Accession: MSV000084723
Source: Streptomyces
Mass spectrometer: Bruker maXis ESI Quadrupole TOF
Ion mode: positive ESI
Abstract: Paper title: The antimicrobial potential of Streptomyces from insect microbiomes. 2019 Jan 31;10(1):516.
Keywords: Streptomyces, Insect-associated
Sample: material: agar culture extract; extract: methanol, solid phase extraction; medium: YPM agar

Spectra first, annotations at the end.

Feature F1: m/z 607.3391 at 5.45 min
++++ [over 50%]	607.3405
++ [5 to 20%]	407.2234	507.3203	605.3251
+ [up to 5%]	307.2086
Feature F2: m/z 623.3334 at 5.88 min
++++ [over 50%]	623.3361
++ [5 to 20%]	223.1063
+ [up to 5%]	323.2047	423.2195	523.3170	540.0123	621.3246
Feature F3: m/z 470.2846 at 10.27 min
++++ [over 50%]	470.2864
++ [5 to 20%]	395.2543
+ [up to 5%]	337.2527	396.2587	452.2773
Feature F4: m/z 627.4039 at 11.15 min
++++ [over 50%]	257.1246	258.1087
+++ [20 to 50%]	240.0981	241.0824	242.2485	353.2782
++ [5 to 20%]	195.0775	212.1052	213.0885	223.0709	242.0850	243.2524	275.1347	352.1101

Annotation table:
F1 (607.3391): Likely formula C27H48N6O8 ([M+Na]+, ion C27H48N6NaO8+).
Structure candidates for C27H48N6O8 [M+Na]+, most likely first: dehydroxynocardamine, O=C1CCC(O)=NCCCCCN=C(O)CCC(O)=NCCCCCN(O)C(=O)CCC(O)=NCCCCCN1O (30%); none of these (70%)
F2 (623.3334): Likely formula C27H48N6O9 ([M+Na]+, ion C27H48N6NaO9+). Class: Macrolactams.
Structure candidates for C27H48N6O9 [M+Na]+, most likely first: deferrioxamine E, O=C1CCC(O)=NCCCCCN(O)C(=O)CCC(O)=NCCCCCN(O)C(=O)CCC(O)=NCCCCCN1O (30%); none of these (70%)
F3 (470.2846): Likely formula C26H41NO5 ([M+Na]+, ion C26H41NNaO5+).
Structure candidates for C26H41NO5 [M+Na]+, most likely first: CC(CCC(=O)NCC(=O)O)C1CCC2C3CCC4CC(=O)CCC4(C)C3CC(O)C12C (in silico) (13%); 7-oxo-glycolithocholate, CC(CCC(=O)NCC(=O)O)C1CCC2C3C(=O)CC4CC(O)CCC4(C)C3CCC12C (3%); none of these (84%)
F4 (627.4039): Likely formula C30H54N6O8 ([M+H]+, ion C30H55N6O8+).
